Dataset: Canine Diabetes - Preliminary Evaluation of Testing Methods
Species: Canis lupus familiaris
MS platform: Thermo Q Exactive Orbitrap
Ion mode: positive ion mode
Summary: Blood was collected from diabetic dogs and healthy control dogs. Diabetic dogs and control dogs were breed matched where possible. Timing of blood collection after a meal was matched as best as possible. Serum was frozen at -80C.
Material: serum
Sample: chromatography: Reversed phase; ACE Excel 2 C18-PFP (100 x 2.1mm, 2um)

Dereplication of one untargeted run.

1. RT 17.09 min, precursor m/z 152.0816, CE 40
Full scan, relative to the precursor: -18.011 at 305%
15-100%: [111.0791, 110.0711 [C5H8N3+ (loss of C2H2O)], 94.0526 [C5H6N2+•], 93.0446 [C5H5N2+ (loss of C2H5NO)]]
0-15%: [152.0816 [precursor], 138.0659 [C6H8N3O+ (loss of CH2)], 135.0793 [C7H9N3+•], 134.0710 [C7H8N3+ (loss of H2O)], 124.0870 [C6H10N3+ (loss of CO)], 83.0604 [C4H7N2+ (loss of C3H3NO)]]
Result: Ion formula probably C7H10N3O+.

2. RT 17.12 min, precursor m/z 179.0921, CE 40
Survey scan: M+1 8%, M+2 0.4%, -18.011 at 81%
15-100%: [137.0818 [C6H9N4+ (loss of C2H2O)], 95.0602 [C5H7N2+ (loss of C3H4N2O)], 68.0495 [C4H6N+ (loss of C4H5N3O)]]
0-15%: [179.0928 [precursor], 138.0858, 120.0554 [C6H6N3+ (loss of C2H5NO)], 110.0711 [C5H8N3+ (loss of C3H3NO)], 96.0555 [C4H6N3+ (loss of C4H5NO)], 96.0444 [C5H6NO+ (loss of C3H5N3)], 69.0447 [C3H5N2+ (loss of C5H6N2O)]]
Result: Ion C8H11N4O+, likely [M+H]+ of C8H10N4O; structure open.

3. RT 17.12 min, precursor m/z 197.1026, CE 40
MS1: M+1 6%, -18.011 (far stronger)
15-100%: [179.0923 [C8H11N4O+ (loss of H2O)], 155.0928 [C6H11N4O+ (loss of C2H2O)], 137.0819 [C6H9N4+ (loss of C2H4O2)], 113.0822 [C4H9N4+ (loss of C4H4O2)], 95.0602 [C5H7N2+ (loss of C3H6N2O2)], 71.0604 [C3H7N2+ (loss of C5H6N2O2)]]
0-15%: [197.1035 [precursor], 120.0557, 96.0556 [C4H6N3+ (loss of C4H7NO2)], 68.0496 [C4H6N+ (loss of C4H7N3O2)]]
Result: Ion C8H13N4O2+, likely [M+H]+ of C8H12N4O2; structure open.

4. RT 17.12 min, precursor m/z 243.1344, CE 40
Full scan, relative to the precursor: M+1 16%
15-100%: [220.1194, 202.1086 [C10H12N5+ (loss of C2H3N)], 179.0928, 161.0820 [C8H9N4+ (loss of C4H6N2)]]
0-15%: [162.0848, 121.0639, 120.0556 [C6H6N3+ (loss of C6H9N3)], 95.0602 [C5H7N2+ (loss of C7H8N4)], 93.0448 [C5H5N2+ (loss of C7H10N4)], 68.0498 [C4H6N+ (loss of C8H9N5)]]
Result: The ion is C12H15N6+. Another ion of the same compound would help confirm this.

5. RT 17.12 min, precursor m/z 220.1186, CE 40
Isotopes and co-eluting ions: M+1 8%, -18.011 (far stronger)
15-100%: [179.0929 [C8H11N4O+ (loss of C2H3N)], 178.1087 [C8H12N5+ (loss of C2H2O)], 161.0820 [C8H9N4+ (loss of C2H5NO)], 137.0818 [C6H9N4+ (loss of C4H5NO)], 95.0602 [C5H7N2+ (loss of C5H7N3O)]]
0-15%: [220.1203 [precursor], 120.0560 [C6H6N3+ (loss of C4H8N2O)], 97.0632, 96.0555 [C4H6N3+ (loss of C6H8N2O)], 68.0498 [C4H6N+ (loss of C6H8N4O)]]
Result: The ion is C10H14N5O+. Another ion of the same compound would help confirm this.

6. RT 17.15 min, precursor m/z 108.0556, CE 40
15-100%: [93.0445, 67.0418, 67.0292 [C3H3N2+ (loss of C2H3N)], 66.0341 [C4H4N+ (loss of CH2N2)]]
0-15%: [81.0573, 80.0494, 68.0496 [C4H6N+ (loss of CN2)]]
Result: The ion is C5H6N3+.

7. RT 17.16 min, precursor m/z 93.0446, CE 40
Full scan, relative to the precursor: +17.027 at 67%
15-100%: [93.0446 [precursor], 70.0288, 66.0341 [C4H4N+ (loss of HCN)], 54.0341 [C3H4N+ (loss of C2HN)], 53.0264, 52.0186 [C3H2N+ (loss of C2H3N)]]
0-15%: [79.0290, 69.0211, 67.0418, 53.0223]
Result: The ion is C5H5N2+. May be an in-source fragment of 6.

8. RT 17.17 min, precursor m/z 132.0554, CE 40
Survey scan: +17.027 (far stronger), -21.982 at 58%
15-100%: [132.0558 [precursor], 107.0480 [C5H5N3+•], 105.0448 [C6H5N2+ (loss of HCN)], 92.0370 [C5H4N2+•], 91.0291 [C5H3N2+ (loss of C2H3N)], 65.0262 [C4H3N+•], 52.0186 [C3H2N+ (loss of C4H4N2)]]
0-15%: [118.0402 [C6H4N3+ (loss of CH2)], 106.0529 [C6H6N2+•], 93.0445 [C5H5N2+ (loss of C2HN)]]
Result: The ion is C7H6N3+.

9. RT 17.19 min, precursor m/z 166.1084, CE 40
15-100%: [125.0820 [C5H9N4+ (loss of C2H3N)]]
Result: The ion is C7H12N5+.

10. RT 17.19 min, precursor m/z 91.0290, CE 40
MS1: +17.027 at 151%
15-100%: [91.0291 [precursor], 52.0186 [C3H2N+ (loss of C2HN)]]
0-15%: [65.0261, 64.0186 [C4H2N+ (loss of HCN)]]
Result: Ion formula probably C5H3N2+. Possibly formed in the source.

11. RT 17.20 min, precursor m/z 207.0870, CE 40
15-100%: [179.0921 [C8H11N4O+ (loss of CO)], 171.1901, 137.0818 [C6H9N4+ (loss of C3H2O2)], 95.0602 [C5H7N2+ (loss of C4H4N2O2)], 68.0496 [C4H6N+ (loss of C5H5N3O2)]]
0-15%: [84.0827, 56.0324]
Result: Ion formula probably C9H11N4O2+.

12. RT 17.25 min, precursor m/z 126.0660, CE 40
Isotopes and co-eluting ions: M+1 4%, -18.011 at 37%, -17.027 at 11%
15-100%: [126.0661 [precursor], 84.0556 [C3H6N3+ (loss of C2H2O)]]
0-15%: [109.0757, 97.0759, 83.0605 [C4H7N2+ (loss of HNCO)], 78.0470, 67.0418]
Result: Ion C5H8N3O+, likely [M+H]+ of C5H7N3O; structure open.

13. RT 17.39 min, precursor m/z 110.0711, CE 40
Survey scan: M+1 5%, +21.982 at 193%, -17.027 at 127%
15-100%: [110.0711 [precursor], 83.0604 [C4H7N2+ (loss of HCN)]]
0-15%: [93.0448 [C5H5N2+ (loss of NH3)], 88.9747, 69.0449 [C3H5N2+ (loss of C2H3N)], 68.0325, 67.0291 [C3H3N2+ (loss of C2H5N)], 66.0339 [C4H4N+ (loss of CH4N2)], 56.0133, 50.9410]
Result: The ion is C5H8N3+.

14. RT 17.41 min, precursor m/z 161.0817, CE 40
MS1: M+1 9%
15-100%: [161.0818 [precursor], 134.0706 [C7H8N3+ (loss of HCN)], 121.0639 [C6H7N3+•], 120.0556 [C6H6N3+ (loss of C2H3N)], 119.0600 [C7H7N2+ (loss of CH2N2)], 96.0443, 95.0602 [C5H7N2+ (loss of C3H2N2)], 93.0445 [C5H5N2+ (loss of C3H4N2)], 79.0290 [C4H3N2+ (loss of C4H6N2)], 68.0496 [C4H6N+ (loss of C4H3N3)]]
Result: The ion is C8H9N4+.

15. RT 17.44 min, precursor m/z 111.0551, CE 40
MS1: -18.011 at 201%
15-100%: [111.0552 [precursor], 95.0603, 84.0681, 83.0603 [C4H7N2+ (loss of CO)], 69.0447 [C3H5N2+ (loss of C2H2O)], 57.0576]
0-15%: [97.0396 [C4H5N2O+ (loss of CH2)], 94.0524, 67.0416, 56.0498 [C3H6N+ (loss of C2HNO)]]
Result: The ion is C5H7N2O+.
Structure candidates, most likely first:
- 1-methylpyrimidin-1-ium-5-ol, C[n+]1cncc(O)c1 as [M]+: 8%
- 4-methyl-1H-pyrazin-4-ium-2-one, C[n+]1ccnc([O-])c1 as [M]+: 5%
- none of these: 87%
